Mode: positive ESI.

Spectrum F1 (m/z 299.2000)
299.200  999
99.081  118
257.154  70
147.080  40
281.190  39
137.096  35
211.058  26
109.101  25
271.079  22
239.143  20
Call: Tentative composition C20H27O2+. Elutes at 47.9 min.
Assigned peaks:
- 299.200 C20H27O2+ (precursor)
- 281.190 C20H25O+
- 257.154 C17H21O2+
- 239.143 C17H19O+
- 147.080 C10H11O+
- 137.096 C9H13O+
- 109.101 C8H13+
- 99.081 C6H11O+

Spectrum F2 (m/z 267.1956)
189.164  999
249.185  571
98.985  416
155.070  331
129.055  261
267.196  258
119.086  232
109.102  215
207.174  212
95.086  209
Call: Composition C16H27O3+; not identified further. Elutes at 47.9 min.
Assigned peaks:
- 267.196 C16H27O3+ (precursor)
- 249.185 C16H25O2+
- 207.174 C14H23O+
- 189.164 C14H21+
- 155.070 C8H11O3+
- 129.055 C6H9O3+
- 119.086 C9H11+
- 109.102 C8H13+
- 95.086 C7H11+

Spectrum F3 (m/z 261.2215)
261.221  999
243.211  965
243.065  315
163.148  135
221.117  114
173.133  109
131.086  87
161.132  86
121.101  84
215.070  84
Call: Composition C18H29O+; not identified further. Elutes at 48.2 min.
Assigned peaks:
- 261.221 C18H29O+ (precursor)
- 243.211 C18H27+
- 173.133 C13H17+
- 163.148 C12H19+
- 161.132 C12H17+
- 131.086 C10H11+
- 121.101 C9H13+

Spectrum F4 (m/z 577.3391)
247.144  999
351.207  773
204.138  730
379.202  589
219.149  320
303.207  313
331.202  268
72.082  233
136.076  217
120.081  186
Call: Likely formula C33H44N4O5 ([M+H]+, ion C33H45N4O5+). Likely class: Carboxylic acids and derivatives. Elutes at 48.4 min.
Ranked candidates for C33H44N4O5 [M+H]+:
- CC(C)=CCOc1ccc(CC2NC(=O)C(C(C)C)NC(=O)C(C(C)C)NC(=O)C(Cc3ccccc3)NC2=O)cc1 (in silico) (10%)
- CC(C)=CCOc1ccc(CC2NC(=O)C(Cc3ccccc3)NC(=O)C(C(C)C)NC(=O)C(C(C)C)NC2=O)cc1 (in silico) (4%)
- something else (86%)
Assigned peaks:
- 379.202 C23H27N2O3+
- 351.207 C22H27N2O2+
- 331.202 C19H27N2O3+
- 303.207 C18H27N2O2+
- 247.144 C14H19N2O2+
- 219.149 C13H19N2O+
- 204.138 C13H18NO+
- 136.076 C8H10NO+
- 120.081 C8H10N+
- 72.082 C4H10N+

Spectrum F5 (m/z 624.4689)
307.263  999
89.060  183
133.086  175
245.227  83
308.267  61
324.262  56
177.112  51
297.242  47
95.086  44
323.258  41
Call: Likely formula C32H62O10 ([M+NH4]+, ion C32H66NO10+). Likely class: Fatty Acyls. Elutes at 48.5 min.
Assigned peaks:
- 323.258 C20H35O3+
- 307.263 C20H35O2+
- 297.242 C18H33O3+
- 245.227 C18H29+
- 177.112 C8H17O4+
- 133.086 C6H13O3+
- 95.086 C7H11+
- 89.060 C4H9O2+

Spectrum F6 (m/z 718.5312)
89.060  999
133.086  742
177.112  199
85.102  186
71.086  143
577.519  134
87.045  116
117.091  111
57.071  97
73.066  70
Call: Likely formula C35H72O13 ([M+NH4]+, ion C35H76NO13+). Likely class: Organooxygen compounds. Elutes at 48.7 min.
Ranked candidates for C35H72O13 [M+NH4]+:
- CCCCCCCCCCCOCCOCCOCCOCCOCCOCCOCCOCCOCCOCCOCCOCCO (48%)
- something else (52%)
Assigned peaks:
- 177.112 C8H17O4+
- 133.086 C6H13O3+
- 117.091 C6H13O2+
- 89.060 C4H9O2+
- 87.045 C4H7O2+
- 85.102 C6H13+
- 73.066 C4H9O+
- 71.086 C5H11+
- 57.071 C4H9+

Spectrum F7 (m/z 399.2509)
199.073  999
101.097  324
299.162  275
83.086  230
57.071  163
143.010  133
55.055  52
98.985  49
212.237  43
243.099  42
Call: Neutral formula C18H39O7P ([M+H]+); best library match Tri(butoxyethyl)phosphate, SMILES CCCCOCCOP(=O)(OCCOCCCC)OCCOCCCC. (Organic acids and derivatives > Organic phosphoric acids and derivatives). Elutes at 48.9 min.
Assigned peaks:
- 299.162 C12H28O6P+
- 243.099 C8H20O6P+
- 199.073 C6H16O5P+
- 143.010 C2H8O5P+
- 101.097 C6H13O+
- 98.985 H4O4P+
- 83.086 C6H11+
- 57.071 C4H9+

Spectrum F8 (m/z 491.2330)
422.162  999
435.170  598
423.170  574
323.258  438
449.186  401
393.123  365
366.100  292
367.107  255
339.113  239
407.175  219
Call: Composition C32H31N2O3+; not identified further. Likely class: Prenol lipids. Elutes at 49.0 min.
Assigned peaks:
- 449.186 C29H25N2O3+
- 435.170 C28H23N2O3+
- 423.170 C27H23N2O3+
- 422.162 C27H22N2O3+•
- 407.175 C27H23N2O2+
- 393.123 C25H17N2O3+
- 367.107 C23H15N2O3+
- 366.100 C23H14N2O3+•
- 339.113 C22H15N2O2+

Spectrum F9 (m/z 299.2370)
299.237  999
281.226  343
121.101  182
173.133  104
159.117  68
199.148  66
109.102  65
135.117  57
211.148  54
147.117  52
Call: Composition C21H31O+; not identified further. Likely class: Steroids and steroid derivatives. Elutes at 49.0 min.
Assigned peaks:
- 299.237 C21H31O+ (precursor)
- 281.226 C21H29+
- 211.148 C16H19+
- 199.148 C15H19+
- 173.133 C13H17+
- 159.117 C12H15+
- 147.117 C11H15+
- 135.117 C10H15+
- 121.101 C9H13+
- 109.102 C8H13+

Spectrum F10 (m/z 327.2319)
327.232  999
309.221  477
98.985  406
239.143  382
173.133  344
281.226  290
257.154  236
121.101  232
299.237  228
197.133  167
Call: Composition C22H31O2+; not identified further. Elutes at 49.0 min.
Assigned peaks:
- 327.232 C22H31O2+ (precursor)
- 309.221 C22H29O+
- 299.237 C21H31O+
- 281.226 C21H29+
- 257.154 C17H21O2+
- 239.143 C17H19O+
- 197.133 C15H17+
- 173.133 C13H17+
- 121.101 C9H13+

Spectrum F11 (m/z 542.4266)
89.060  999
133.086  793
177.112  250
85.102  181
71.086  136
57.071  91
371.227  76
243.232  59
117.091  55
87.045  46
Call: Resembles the [M+NH4]+ spectrum of Polidocanol (CCCCCCCCCCCCOCCOCCOCCOCCOCCOCCOCCOCCOCCO, m/z 600.4681); the precursor differs by -C3H6O. 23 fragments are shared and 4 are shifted. Ion C27H60NO9+, neutral C27H56O9. Elutes at 49.2 min.
Assigned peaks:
- 371.227 C16H35O9+
- 243.232 C15H31O2+
- 177.112 C8H17O4+
- 133.086 C6H13O3+
- 117.091 C6H13O2+
- 89.060 C4H9O2+
- 87.045 C4H7O2+
- 85.102 C6H13+
- 71.086 C5H11+
- 57.071 C4H9+

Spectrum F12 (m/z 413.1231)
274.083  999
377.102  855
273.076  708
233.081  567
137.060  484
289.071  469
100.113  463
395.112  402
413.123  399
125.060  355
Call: Likely formula C22H20O8 ([M+H]+, ion C22H21O8+). Elutes at 49.4 min.
Assigned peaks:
- 413.123 C22H21O8+ (precursor)
- 395.112 C22H19O7+
- 377.102 C22H17O6+
- 289.071 C15H13O6+
- 274.083 C15H14O5+•
- 273.076 C15H13O5+
- 233.081 C13H13O4+
- 137.060 C8H9O2+
- 125.060 C7H9O2+

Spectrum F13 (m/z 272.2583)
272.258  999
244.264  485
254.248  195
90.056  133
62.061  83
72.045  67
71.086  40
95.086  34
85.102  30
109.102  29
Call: Likely formula C16H33NO2 ([M+H]+, ion C16H34NO2+). Elutes at 49.5 min.
Assigned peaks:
- 272.258 C16H34NO2+ (precursor)
- 254.248 C16H32NO+
- 244.264 C15H34NO+
- 109.102 C8H13+
- 95.086 C7H11+
- 90.056 C3H8NO2+
- 85.102 C6H13+
- 72.045 C3H6NO+
- 71.086 C5H11+
- 62.061 C2H8NO+

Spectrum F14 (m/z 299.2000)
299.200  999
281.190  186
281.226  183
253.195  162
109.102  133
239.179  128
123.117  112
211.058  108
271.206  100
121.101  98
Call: Composition C20H27O2+; not identified further. Elutes at 49.6 min.
Assigned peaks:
- 299.200 C20H27O2+ (precursor)
- 281.190 C20H25O+
- 271.206 C19H27O+
- 253.195 C19H25+
- 239.179 C18H23+
- 123.117 C9H15+
- 121.101 C9H13+
- 109.102 C8H13+

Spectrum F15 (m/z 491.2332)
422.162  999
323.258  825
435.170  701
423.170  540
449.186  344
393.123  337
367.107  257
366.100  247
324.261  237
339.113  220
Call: Composition C32H31N2O3+; not identified further. Likely class: Prenol lipids. Elutes at 49.8 min.
Assigned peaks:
- 449.186 C29H25N2O3+
- 435.170 C28H23N2O3+
- 422.162 C27H22N2O3+•
- 393.123 C25H17N2O3+
- 367.107 C23H15N2O3+
- 366.100 C23H14N2O3+•
- 339.113 C22H15N2O2+

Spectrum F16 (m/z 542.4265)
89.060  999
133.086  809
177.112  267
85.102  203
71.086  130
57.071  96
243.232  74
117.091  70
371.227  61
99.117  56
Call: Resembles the [M+NH4]+ spectrum of Polidocanol (CCCCCCCCCCCCOCCOCCOCCOCCOCCOCCOCCOCCOCCO, m/z 600.4681); the precursor differs by -C3H6O. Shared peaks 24, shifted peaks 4. Ion C27H60NO9+, neutral C27H56O9. Elutes at 49.8 min.
Assigned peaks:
- 371.227 C16H35O9+
- 243.232 C15H31O2+
- 177.112 C8H17O4+
- 133.086 C6H13O3+
- 117.091 C6H13O2+
- 99.117 C7H15+
- 89.060 C4H9O2+
- 85.102 C6H13+
- 71.086 C5H11+
- 57.071 C4H9+

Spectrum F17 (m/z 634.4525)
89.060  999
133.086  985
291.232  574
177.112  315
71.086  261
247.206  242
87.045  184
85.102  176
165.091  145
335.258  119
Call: [M+NH4]+, C33H60O10, CCCCCCCCCc1ccc(OCCOCCOCCOCCOCCOCCOCCOCCOCCO)cc1, Nonoxynol-9 [level 2]. Belongs to Benzenoids > Phenol ethers. Elutes at 50.0 min.
Assigned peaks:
- 335.258 C21H35O3+ (piece *CCOCCOCCOc1ccc(CCCCCCCCC)cc1)
- 291.232 C19H31O2+ (piece *CCOCCOc1ccc(CCCCCCCCC)cc1)
- 247.206 C17H27O+ (piece *CCOc1ccc(CCCCCCCCC)cc1)
- 177.112 C8H17O4+ (piece *CCOCCOCCOCCO)
- 165.091 C10H13O2+
- 133.086 C6H13O3+ (piece *CCOCCOCCO)
- 89.060 C4H9O2+ (piece *CCOCCO)
- 87.045 C4H7O2+
- 85.102 C6H13+ (piece *CCCCCC)
- 71.086 C5H11+ (piece *CCCCC)

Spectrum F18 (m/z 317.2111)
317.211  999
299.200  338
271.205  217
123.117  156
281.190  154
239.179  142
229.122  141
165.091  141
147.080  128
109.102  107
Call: Composition C20H29O3+; not identified further. Elutes at 50.0 min.
Assigned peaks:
- 317.211 C20H29O3+ (precursor)
- 299.200 C20H27O2+
- 281.190 C20H25O+
- 271.205 C19H27O+
- 239.179 C18H23+
- 229.122 C15H17O2+
- 165.091 C10H13O2+
- 147.080 C10H11O+
- 123.117 C9H15+
- 109.102 C8H13+

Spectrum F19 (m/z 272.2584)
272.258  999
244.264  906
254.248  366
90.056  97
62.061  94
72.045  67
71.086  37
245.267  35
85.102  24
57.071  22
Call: Likely formula C16H33NO2 ([M+H]+, ion C16H34NO2+). Elutes at 50.0 min.
Assigned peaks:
- 272.258 C16H34NO2+ (precursor)
- 254.248 C16H32NO+
- 244.264 C15H34NO+
- 90.056 C3H8NO2+
- 72.045 C3H6NO+
- 71.086 C5H11+
- 62.061 C2H8NO+

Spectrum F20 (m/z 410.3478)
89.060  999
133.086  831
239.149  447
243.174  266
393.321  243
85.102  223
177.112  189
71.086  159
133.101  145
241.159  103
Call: Likely formula C21H44O6 ([M+NH4]+, ion C21H48NO6+). Likely class: Organooxygen compounds. Elutes at 50.2 min.
Ranked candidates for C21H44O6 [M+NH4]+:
- 2-[2-[2-[2-(2-undecoxyethoxy)ethoxy]ethoxy]ethoxy]ethanol, CCCCCCCCCCCOCCOCCOCCOCCOCCO (22%)
- CCCCCCCCCC(C)OCCOCCOCCOCCOCCO (13%)
- something else (65%)
Assigned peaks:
- 393.321 C21H45O6+
- 239.149 C10H23O6+
- 133.101 C10H13+
- 85.102 C6H13+
- 71.086 C5H11+

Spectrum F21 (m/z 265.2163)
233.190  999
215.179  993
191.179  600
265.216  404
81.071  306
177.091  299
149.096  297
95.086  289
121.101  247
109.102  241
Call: Composition C17H29O2+; not identified further. Elutes at 50.3 min.
Assigned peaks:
- 265.216 C17H29O2+ (precursor)
- 233.190 C16H25O+
- 215.179 C16H23+
- 191.179 C14H23+
- 149.096 C10H13O+
- 121.101 C9H13+
- 109.102 C8H13+
- 95.086 C7H11+
- 81.071 C6H9+

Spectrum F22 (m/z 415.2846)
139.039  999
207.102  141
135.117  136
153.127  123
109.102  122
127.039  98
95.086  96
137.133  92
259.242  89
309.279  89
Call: Composition C26H39O4+; not identified further. Elutes at 50.4 min.
Assigned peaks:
- 259.242 C19H31+
- 207.102 C12H15O3+
- 153.127 C10H17O+
- 139.039 C7H7O3+
- 137.133 C10H17+
- 135.117 C10H15+
- 127.039 C6H7O3+
- 109.102 C8H13+
- 95.086 C7H11+

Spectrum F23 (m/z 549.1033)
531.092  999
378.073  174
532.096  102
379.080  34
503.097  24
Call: Likely formula C28H20O12 ([M+H]+, ion C28H21O12+). Elutes at 50.4 min.
Assigned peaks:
- 531.092 C28H19O11+
- 378.073 C21H14O7+•

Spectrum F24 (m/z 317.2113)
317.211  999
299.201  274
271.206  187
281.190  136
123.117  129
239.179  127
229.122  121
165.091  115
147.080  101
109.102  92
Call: Composition C20H29O3+; not identified further. Elutes at 50.5 min.
Assigned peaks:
- 317.211 C20H29O3+ (precursor)
- 299.201 C20H27O2+
- 281.190 C20H25O+
- 271.206 C19H27O+
- 239.179 C18H23+
- 229.122 C15H17O2+
- 165.091 C10H13O2+
- 147.080 C10H11O+
- 123.117 C9H15+
- 109.102 C8H13+

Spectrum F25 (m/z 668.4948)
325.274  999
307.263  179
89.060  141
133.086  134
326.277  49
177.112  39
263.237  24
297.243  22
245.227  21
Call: Likely formula C34H66O11 ([M+NH4]+, ion C34H70NO11+). Elutes at 50.6 min.
Assigned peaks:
- 325.274 C20H37O3+
- 307.263 C20H35O2+
- 133.086 C6H13O3+
- 89.060 C4H9O2+

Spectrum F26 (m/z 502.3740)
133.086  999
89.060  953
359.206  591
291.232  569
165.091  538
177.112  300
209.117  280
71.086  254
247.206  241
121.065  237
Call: Composition C27H52NO7+; not identified further. Likely class: Benzene and substituted derivatives. Elutes at 51.0 min.
Assigned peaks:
- 359.206 C18H31O7+
- 247.206 C17H27O+
- 209.117 C12H17O3+
- 165.091 C10H13O2+
- 121.065 C8H9O+
- 71.086 C5H11+

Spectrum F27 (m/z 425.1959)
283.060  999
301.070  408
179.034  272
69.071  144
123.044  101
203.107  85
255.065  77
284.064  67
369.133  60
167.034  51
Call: Likely formula C25H28O6 ([M+H]+, ion C25H29O6+). Elutes at 51.1 min.
Assigned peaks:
- 369.133 C21H21O6+
- 301.070 C16H13O6+
- 283.060 C16H11O5+
- 255.065 C15H11O4+
- 203.107 C13H15O2+
- 179.034 C9H7O4+
- 167.034 C8H7O4+
- 123.044 C7H7O2+
- 69.071 C5H9+

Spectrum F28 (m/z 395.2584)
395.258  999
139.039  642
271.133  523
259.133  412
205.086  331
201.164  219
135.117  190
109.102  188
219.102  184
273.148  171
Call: Tentative composition C26H35O3+. Elutes at 51.2 min.
Assigned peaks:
- 395.258 C26H35O3+ (precursor)
- 273.148 C17H21O3+
- 271.133 C17H19O3+
- 259.133 C16H19O3+
- 219.102 C13H15O3+
- 205.086 C12H13O3+
- 201.164 C15H21+
- 139.039 C7H7O3+
- 135.117 C10H15+
- 109.102 C8H13+

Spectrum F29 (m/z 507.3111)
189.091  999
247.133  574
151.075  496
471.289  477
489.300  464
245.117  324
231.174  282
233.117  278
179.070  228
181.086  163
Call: Tentative composition C32H43O5+. Elutes at 51.3 min.
Assigned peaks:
- 489.300 C32H41O4+
- 471.289 C32H39O3+
- 247.133 C15H19O3+
- 245.117 C15H17O3+
- 233.117 C14H17O3+
- 231.174 C16H23O+
- 189.091 C12H13O2+
- 181.086 C10H13O3+
- 179.070 C10H11O3+
- 151.075 C9H11O2+

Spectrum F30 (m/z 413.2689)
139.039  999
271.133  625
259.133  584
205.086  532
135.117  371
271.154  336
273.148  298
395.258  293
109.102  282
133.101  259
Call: Composition C26H37O4+; not identified further. Elutes at 51.3 min.
Assigned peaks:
- 395.258 C26H35O3+
- 273.148 C17H21O3+
- 271.133 C17H19O3+
- 259.133 C16H19O3+
- 205.086 C12H13O3+
- 139.039 C7H7O3+
- 135.117 C10H15+
- 133.101 C10H13+
- 109.102 C8H13+

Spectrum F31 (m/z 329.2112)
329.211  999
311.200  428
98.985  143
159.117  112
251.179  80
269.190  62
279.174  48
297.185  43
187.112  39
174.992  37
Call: Composition C21H29O3+; not identified further. Elutes at 51.3 min.
Assigned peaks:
- 329.211 C21H29O3+ (precursor)
- 311.200 C21H27O2+
- 297.185 C20H25O2+
- 279.174 C20H23O+
- 269.190 C19H25O+
- 251.179 C19H23+
- 187.112 C13H15O+
- 159.117 C12H15+

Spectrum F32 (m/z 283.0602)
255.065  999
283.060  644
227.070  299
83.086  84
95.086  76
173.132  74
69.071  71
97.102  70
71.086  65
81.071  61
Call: Composition C16H11O5+; not identified further. Elutes at 51.7 min.
Assigned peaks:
- 283.060 C16H11O5+ (precursor)
- 255.065 C15H11O4+
- 227.070 C14H11O3+

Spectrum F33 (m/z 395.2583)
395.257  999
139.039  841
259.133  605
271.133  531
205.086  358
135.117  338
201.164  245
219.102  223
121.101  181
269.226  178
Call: Tentative composition C26H35O3+. Elutes at 51.7 min.
Assigned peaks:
- 395.257 C26H35O3+ (precursor)
- 271.133 C17H19O3+
- 269.226 C20H29+
- 259.133 C16H19O3+
- 219.102 C13H15O3+
- 205.086 C12H13O3+
- 201.164 C15H21+
- 139.039 C7H7O3+
- 135.117 C10H15+
- 121.101 C9H13+

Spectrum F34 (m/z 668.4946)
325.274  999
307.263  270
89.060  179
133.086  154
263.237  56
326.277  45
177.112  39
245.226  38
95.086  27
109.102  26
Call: Likely formula C34H66O11 ([M+NH4]+, ion C34H70NO11+). Elutes at 51.7 min.
Assigned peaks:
- 325.274 C20H37O3+
- 307.263 C20H35O2+
- 263.237 C18H31O+
- 133.086 C6H13O3+
- 89.060 C4H9O2+

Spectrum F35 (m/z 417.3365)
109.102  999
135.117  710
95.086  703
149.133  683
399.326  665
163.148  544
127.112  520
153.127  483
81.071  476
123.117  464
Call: Composition C27H45O3+; not identified further. Elutes at 51.8 min.
Assigned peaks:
- 399.326 C27H43O2+
- 163.148 C12H19+
- 153.127 C10H17O+
- 149.133 C11H17+
- 135.117 C10H15+
- 127.112 C8H15O+
- 123.117 C9H15+
- 109.102 C8H13+
- 95.086 C7H11+
- 81.071 C6H9+

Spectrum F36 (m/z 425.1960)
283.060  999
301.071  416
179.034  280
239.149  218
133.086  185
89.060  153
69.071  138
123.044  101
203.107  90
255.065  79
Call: Likely formula C25H28O6 ([M+H]+, ion C25H29O6+). Elutes at 52.2 min.
Assigned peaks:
- 301.071 C16H13O6+
- 283.060 C16H11O5+
- 255.065 C15H11O4+
- 203.107 C13H15O2+
- 179.034 C9H7O4+
- 123.044 C7H7O2+
- 69.071 C5H9+

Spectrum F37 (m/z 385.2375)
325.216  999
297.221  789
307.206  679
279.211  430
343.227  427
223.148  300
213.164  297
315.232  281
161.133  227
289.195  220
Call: Composition C24H33O4+; not identified further. Elutes at 52.3 min.
Assigned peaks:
- 343.227 C22H31O3+
- 325.216 C22H29O2+
- 315.232 C21H31O2+
- 307.206 C22H27O+
- 297.221 C21H29O+
- 289.195 C22H25+
- 279.211 C21H27+
- 223.148 C17H19+
- 213.164 C16H21+
- 161.133 C12H17+

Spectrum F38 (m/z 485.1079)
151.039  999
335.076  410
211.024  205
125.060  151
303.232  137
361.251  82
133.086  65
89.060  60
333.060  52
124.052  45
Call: Composition C24H21O11+; not identified further. Elutes at 52.8 min.
Assigned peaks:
- 335.076 C16H15O8+
- 333.060 C16H13O8+
- 211.024 C9H7O6+
- 151.039 C8H7O3+
- 125.060 C7H9O2+
- 89.060 C4H9O2+

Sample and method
Source: Aspergillus nidulans
MS platform: Q Exactive
Study design: Aspergillus nidulans wild type is compared with a strain in which the histone deacetylase RpdA is knocked down, to see how HDAC loss changes the secondary metabolome. Three biological replicates of each strain were extracted with organic solvent.
Preparation in this study: Organic solvent extracts of fungal cultures analysed by LC-MS/MS on a Q Exactive.
Genotype: rpdA knockdown
Extract: organic solvent extract
Strain: FGSC A4
Data set: Effect of HDAC inhibition on metabolome of Aspergillus nidulans and discovery of many aspercryptins
MassIVE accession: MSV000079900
